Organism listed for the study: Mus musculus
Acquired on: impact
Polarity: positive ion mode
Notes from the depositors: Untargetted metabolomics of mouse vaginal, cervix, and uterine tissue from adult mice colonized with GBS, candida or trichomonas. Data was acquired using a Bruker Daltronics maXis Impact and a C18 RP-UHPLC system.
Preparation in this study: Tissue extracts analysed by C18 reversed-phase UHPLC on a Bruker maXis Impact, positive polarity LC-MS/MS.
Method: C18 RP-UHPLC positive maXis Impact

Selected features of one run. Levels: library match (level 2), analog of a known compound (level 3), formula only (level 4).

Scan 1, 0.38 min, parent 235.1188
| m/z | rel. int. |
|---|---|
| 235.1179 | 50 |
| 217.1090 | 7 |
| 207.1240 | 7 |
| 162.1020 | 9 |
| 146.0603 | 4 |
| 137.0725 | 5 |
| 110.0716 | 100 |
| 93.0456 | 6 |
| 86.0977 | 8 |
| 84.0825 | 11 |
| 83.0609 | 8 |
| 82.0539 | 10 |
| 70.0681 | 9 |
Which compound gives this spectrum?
C11H14N4O2, [M+H]+: Cyclo(his-pro) or an isomer (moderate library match). O=C1NC(Cc2cnc[nH]2)C(=O)N2CCCC12.
Assigned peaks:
235.1179 = precursor
217.1090 = C11H13N4O+
207.1240 = C10H15N4O+
110.0716 = C5H8N3+
93.0456 = C5H5N2+
83.0609 = C4H7N2+

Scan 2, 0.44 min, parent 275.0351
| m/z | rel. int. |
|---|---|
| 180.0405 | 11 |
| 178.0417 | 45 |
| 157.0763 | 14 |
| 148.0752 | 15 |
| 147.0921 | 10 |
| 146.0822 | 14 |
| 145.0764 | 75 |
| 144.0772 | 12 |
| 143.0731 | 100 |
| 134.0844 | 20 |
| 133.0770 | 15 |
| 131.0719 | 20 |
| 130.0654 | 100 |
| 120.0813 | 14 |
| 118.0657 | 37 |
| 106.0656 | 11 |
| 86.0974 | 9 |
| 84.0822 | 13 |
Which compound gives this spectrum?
The ion is C11H13Cl2N2O2+. (p = 0.93).
Assigned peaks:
178.0417 = C10H9ClN+
157.0763 = C10H9N2+
148.0752 = C9H10NO+
147.0921 = C9H11N2+
145.0764 = C9H9N2+
143.0731 = C10H9N+•
134.0844 = C8H10N2+•
133.0770 = C8H9N2+
130.0654 = C9H8N+
120.0813 = C8H10N+
118.0657 = C8H8N+
106.0656 = C7H8N+
86.0974 = C5H12N+
Candidates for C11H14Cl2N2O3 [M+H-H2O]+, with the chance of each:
0.30 Alpha-n-dichloroacetyl-p-aminophenylserinol, Nc1ccc(C(O)C(CO)NC(=O)C(Cl)Cl)cc1
0.70 not listed

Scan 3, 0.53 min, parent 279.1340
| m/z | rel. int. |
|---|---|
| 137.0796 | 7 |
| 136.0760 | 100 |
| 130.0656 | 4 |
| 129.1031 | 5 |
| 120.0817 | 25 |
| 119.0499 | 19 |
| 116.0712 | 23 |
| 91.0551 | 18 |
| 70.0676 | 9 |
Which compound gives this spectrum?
Formula C14H18N2O4, ion [M+H]+. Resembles tyrosyl-proline (NC(Cc1ccc(O)cc1)C(=O)N1CCCC1C(=O)O) but not peak for peak; possibly an isomer.
Assigned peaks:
136.0760 = C8H10NO+
120.0817 = C8H10N+
119.0499 = C8H7O+
116.0712 = C5H10NO2+
91.0551 = C7H7+

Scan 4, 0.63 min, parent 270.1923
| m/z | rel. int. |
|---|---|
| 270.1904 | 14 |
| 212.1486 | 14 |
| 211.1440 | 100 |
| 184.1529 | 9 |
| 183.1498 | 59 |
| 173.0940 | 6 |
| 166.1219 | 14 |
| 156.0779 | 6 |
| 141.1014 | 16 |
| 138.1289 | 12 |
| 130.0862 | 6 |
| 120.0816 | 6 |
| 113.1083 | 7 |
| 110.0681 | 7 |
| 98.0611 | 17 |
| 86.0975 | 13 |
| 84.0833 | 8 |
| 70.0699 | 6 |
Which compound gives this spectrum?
Likely formula C12H23N5O2 ([M+H]+, ion C12H24N5O2+). Class: Carboxylic acids and derivatives. (p = 0.95).
Assigned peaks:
270.1904 = precursor
211.1440 = C11H19N2O2+
183.1498 = C10H19N2O+
166.1219 = C8H14N4+•
156.0779 = C6H10N3O2+
138.1289 = C9H16N+
130.0862 = C6H12NO2+
120.0816 = C8H10N+
113.1083 = C6H13N2+
98.0611 = C5H8NO+
86.0975 = C5H12N+
Candidates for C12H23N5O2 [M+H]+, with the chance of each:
0.44 cyclo(L-Leu-Arg), CC(C)CC1NC(=O)C(CCCNC(=N)N)NC1=O
0.07 CCC(C)C1NC(=O)C(CCCNC(=N)N)NC1=O (in silico)
0.49 not listed

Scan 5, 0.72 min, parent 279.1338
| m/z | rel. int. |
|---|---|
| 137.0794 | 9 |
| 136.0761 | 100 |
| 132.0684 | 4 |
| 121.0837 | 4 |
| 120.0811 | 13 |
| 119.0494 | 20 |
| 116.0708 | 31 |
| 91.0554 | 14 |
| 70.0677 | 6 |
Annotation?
Tentative: tyrosyl-proline (C14H18N2O4, [M+H]+), C(=O)(C(N)Cc1ccc(O)cc1)N1CCCC1C(=O)O, or a close isomer. Belongs to Organic acids and derivatives / Carboxylic acids and derivatives.
Assigned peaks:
136.0761 = C8H10NO+
120.0811 = C8H10N+
119.0494 = C8H7O+
116.0708 = C5H10NO2+
91.0554 = C7H7+

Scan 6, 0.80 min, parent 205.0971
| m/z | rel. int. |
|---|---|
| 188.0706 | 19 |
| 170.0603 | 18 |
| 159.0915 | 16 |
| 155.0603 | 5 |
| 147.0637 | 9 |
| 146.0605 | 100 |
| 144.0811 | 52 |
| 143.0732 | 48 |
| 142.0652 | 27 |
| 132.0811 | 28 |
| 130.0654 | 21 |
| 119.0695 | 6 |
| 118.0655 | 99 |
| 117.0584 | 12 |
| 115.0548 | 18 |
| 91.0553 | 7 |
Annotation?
[M+H]+ of Tryptophan (C11H12N2O2); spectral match. NC(Cc1c[nH]c2ccccc12)C(=O)O. (Organoheterocyclic compounds / Indoles and derivatives).
Assigned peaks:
188.0706 = C11H10NO2+
170.0603 = C11H8NO+
159.0915 = C10H11N2+ tryptophan immonium
146.0605 = C9H8NO+
144.0811 = C10H10N+
143.0732 = C10H9N+•
142.0652 = C10H8N+
132.0811 = C9H10N+ from *Cc1c[nH]c2ccccc12
130.0654 = C9H8N+ indolylmethyl (quinolinium)
118.0655 = C8H8N+ from *c1c[nH]c2ccccc12
117.0584 = C8H7N+•
115.0548 = C9H7+
91.0553 = C7H7+

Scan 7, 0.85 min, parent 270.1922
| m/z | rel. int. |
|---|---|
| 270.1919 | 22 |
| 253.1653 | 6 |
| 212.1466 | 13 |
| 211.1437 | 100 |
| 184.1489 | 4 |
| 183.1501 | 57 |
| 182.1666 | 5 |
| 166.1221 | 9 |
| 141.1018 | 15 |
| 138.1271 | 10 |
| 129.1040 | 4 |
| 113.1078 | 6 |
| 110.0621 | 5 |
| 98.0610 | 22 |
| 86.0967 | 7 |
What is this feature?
Likely formula C12H23N5O2 ([M+H]+, ion C12H24N5O2+). Class: Carboxylic acids and derivatives. (p = 0.97).
Assigned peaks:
270.1919 = precursor
211.1437 = C9H17N5O+•
183.1501 = C10H19N2O+
182.1666 = C10H20N3+
141.1018 = C7H13N2O+
113.1078 = C6H13N2+
98.0610 = C5H8NO+
86.0967 = C5H12N+
Candidates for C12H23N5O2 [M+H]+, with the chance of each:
0.44 cyclo(L-Leu-Arg), CC(C)CC1NC(=O)C(CCCNC(=N)N)NC1=O
0.07 CCC(C)C1NC(=O)C(CCCNC(=N)N)NC1=O (in silico)
0.49 not listed

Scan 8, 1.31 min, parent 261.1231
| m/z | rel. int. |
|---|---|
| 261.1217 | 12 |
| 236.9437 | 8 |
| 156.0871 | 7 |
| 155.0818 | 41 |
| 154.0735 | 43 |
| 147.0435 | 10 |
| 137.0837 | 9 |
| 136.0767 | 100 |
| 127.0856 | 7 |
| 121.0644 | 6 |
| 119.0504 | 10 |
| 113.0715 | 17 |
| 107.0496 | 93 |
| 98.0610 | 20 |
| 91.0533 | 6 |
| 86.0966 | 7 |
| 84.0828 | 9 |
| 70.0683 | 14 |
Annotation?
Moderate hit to cyclo(tyrosyl-prolyl), O=C1C(Cc2ccc(O)cc2)N=C(O)C2CCCN12; C14H16N2O3 as [M+H]+. The formula is firmer than the structure. Belongs to Organic acids and derivatives > Carboxylic acids and derivatives.
Assigned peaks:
261.1217 = precursor
155.0818 = C7H11N2O2+
154.0735 = C7H10N2O2+•
136.0767 = C8H10NO+
119.0504 = C8H7O+
113.0715 = C5H9N2O+
107.0496 = C7H7O+
98.0610 = C5H8NO+

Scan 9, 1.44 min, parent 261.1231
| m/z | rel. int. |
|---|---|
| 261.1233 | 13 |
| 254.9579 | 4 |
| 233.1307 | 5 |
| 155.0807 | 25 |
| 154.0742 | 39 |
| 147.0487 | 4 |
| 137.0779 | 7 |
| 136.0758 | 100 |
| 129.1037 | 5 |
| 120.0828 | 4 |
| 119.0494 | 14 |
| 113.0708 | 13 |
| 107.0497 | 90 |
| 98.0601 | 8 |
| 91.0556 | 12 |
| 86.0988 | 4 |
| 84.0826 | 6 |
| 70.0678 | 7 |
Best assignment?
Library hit: cyclo(tyrosyl-prolyl); C14H16N2O3; [M+H]+; O=C1C(Cc2ccc(O)cc2)N=C(O)C2CCCN12. Regioisomers cannot be ruled out by MS2.
Assigned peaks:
261.1233 = precursor
154.0742 = C7H10N2O2+•
136.0758 = C8H10NO+ tyrosine immonium
119.0494 = C8H7O+
113.0708 = C5H9N2O+
107.0497 = C7H7O+ hydroxybenzyl
98.0601 = C5H8NO+

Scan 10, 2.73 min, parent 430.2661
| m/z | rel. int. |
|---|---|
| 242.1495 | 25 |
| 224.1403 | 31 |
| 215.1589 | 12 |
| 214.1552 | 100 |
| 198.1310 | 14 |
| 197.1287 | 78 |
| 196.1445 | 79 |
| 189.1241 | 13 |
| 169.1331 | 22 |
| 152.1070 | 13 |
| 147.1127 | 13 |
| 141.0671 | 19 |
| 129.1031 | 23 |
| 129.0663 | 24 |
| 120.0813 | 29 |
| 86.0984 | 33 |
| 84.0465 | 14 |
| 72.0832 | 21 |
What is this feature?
Likely formula C19H35N5O6 ([M+H]+, ion C19H36N5O6+). (p = 0.95).
Assigned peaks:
224.1403 = C11H18N3O2+
214.1552 = C10H20N3O2+
197.1287 = C10H17N2O2+
196.1445 = C10H18N3O+
189.1241 = C8H17N2O3+
152.1070 = C9H14NO+
147.1127 = C6H15N2O2+
141.0671 = C6H9N2O2+
129.1031 = C6H13N2O+
129.0663 = C5H9N2O2+
120.0813 = C8H10N+
Candidates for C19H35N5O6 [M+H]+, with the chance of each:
0.15 CC(C)CC(NC(=O)C(N)CCC(N)=O)C(=O)NC(CC(C)C)C(=O)NCC(=O)O
0.85 not listed

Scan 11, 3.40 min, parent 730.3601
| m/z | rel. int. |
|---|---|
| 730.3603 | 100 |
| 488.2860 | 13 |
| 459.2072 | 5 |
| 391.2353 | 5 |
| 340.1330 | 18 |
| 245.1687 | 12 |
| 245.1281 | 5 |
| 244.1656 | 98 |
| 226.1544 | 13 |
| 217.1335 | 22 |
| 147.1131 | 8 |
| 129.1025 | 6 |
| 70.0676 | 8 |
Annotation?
Likely formula C35H51N7O8S ([M+H]+, ion C35H52N7O8S+). Class: Carboxylic acids and derivatives. (p = 0.98).
Assigned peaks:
730.3603 = precursor
244.1656 = C11H22N3O3+
226.1544 = C9H18N6O+•
217.1335 = C13H17N2O+
147.1131 = C6H15N2O2+
129.1025 = C6H13N2O+

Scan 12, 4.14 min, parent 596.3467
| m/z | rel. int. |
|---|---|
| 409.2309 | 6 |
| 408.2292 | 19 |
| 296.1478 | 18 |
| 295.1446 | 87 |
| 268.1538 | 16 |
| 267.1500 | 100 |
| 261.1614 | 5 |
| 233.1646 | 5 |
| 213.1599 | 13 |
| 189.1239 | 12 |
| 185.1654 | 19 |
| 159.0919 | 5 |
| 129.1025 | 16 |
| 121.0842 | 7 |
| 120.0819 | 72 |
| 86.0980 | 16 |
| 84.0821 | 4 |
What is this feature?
Likely formula C32H45N5O6 ([M+H]+, ion C32H46N5O6+). (p = 0.98).
Assigned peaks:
408.2292 = C24H30N3O3+
295.1446 = C18H19N2O2+
267.1500 = C17H19N2O+
261.1614 = C15H21N2O2+
213.1599 = C11H21N2O2+
189.1239 = C8H17N2O3+
185.1654 = C10H21N2O+
159.0919 = C10H11N2+
129.1025 = C6H13N2O+
120.0819 = C8H10N+

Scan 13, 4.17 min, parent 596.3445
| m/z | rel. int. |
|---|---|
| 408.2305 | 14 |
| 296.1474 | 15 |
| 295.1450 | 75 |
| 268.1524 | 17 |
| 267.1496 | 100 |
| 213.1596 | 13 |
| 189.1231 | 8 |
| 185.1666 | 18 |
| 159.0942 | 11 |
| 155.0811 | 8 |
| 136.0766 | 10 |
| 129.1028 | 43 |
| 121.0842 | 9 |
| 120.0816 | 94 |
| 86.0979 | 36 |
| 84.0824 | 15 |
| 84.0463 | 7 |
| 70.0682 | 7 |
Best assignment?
Likely formula C32H45N5O6 ([M+H]+, ion C32H46N5O6+). (p = 0.97).
Assigned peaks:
408.2305 = C24H30N3O3+
295.1450 = C18H19N2O2+
267.1496 = C17H19N2O+
213.1596 = C11H21N2O2+
136.0766 = C8H10NO+
129.1028 = C6H13N2O+
120.0816 = C8H10N+

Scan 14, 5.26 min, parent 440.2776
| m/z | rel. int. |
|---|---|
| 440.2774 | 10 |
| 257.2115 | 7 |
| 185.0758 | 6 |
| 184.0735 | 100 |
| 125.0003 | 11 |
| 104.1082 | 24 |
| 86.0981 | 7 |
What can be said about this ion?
[M+H]+ of LPC 12:0, C20H42NO7P (rule-based lipid annotation).
Assigned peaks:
440.2774 = precursor
257.2115 = C15H29O3+
125.0003 = C2H6O4P+
104.1082 = C5H14NO+

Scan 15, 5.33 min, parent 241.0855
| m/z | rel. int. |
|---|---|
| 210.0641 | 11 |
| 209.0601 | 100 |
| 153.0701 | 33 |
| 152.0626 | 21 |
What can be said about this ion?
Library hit: Methyl 2-benzoylbenzoate; C15H12O3; [M+H]+; COC(=O)c1ccccc1C(=O)c1ccccc1.
Assigned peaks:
209.0601 = C14H9O2+
153.0701 = C12H9+
152.0626 = C12H8+•

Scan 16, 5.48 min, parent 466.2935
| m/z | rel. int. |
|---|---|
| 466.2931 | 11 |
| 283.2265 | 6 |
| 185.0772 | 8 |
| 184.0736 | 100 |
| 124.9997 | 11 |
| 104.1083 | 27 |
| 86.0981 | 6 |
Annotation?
Fragments are those of a lysophosphatidylcholine. Mass fits LPC 14:1, C22H44NO7P, as [M+H]+. The chain is known only by its carbons and double bonds.
Assigned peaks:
466.2931 = precursor
283.2265 = C17H31O3+
124.9997 = C2H6O4P+
104.1083 = C5H14NO+

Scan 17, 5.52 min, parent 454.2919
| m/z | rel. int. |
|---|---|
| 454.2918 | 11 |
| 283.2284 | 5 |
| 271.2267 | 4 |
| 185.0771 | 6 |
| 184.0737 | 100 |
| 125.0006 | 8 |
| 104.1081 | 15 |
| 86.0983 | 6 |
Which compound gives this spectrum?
[M+H]+ of LPC 13:0, C21H44NO7P (rule-based lipid annotation). Branching and the place of the chain on the backbone are not determined.
Assigned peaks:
454.2918 = precursor
283.2284 = C17H31O3+
271.2267 = C16H31O3+
125.0006 = C2H6O4P+
104.1081 = C5H14NO+

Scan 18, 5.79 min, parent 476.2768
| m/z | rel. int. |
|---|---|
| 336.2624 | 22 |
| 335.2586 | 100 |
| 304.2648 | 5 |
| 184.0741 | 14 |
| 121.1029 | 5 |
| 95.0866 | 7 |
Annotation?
The ion is C23H43NO7P+. Class: Glycerophospholipids. (p = 1.00).
Assigned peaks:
335.2586 = C21H35O3+
304.2648 = C20H34NO+
95.0866 = C7H11+

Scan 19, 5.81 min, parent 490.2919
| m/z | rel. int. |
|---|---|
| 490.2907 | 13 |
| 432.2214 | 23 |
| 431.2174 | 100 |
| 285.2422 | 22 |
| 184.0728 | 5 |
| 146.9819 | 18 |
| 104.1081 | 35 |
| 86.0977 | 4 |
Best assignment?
[M+Na]+ of C22H46NO7P. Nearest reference: LPC 14:0; the fit is partial. The spectrum gives chain length, not branching or attachment site. Belongs to lysophosphatidylcholine.
Assigned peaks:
490.2907 = precursor
431.2174 = C19H37NaO7P+
285.2422 = C17H33O3+
146.9819 = C2H5NaO4P+
104.1081 = C5H14NO+
86.0977 = C5H12N+

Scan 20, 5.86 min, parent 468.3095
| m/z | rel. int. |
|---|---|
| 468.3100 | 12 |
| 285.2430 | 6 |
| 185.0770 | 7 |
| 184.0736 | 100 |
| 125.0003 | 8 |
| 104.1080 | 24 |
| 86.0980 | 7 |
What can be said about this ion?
lysophosphatidylcholine; LPC 14:0; C22H46NO7P; [M+H]+.
Assigned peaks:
468.3100 = precursor
285.2430 = C17H33O3+
125.0003 = C2H6O4P+
104.1080 = C5H14NO+
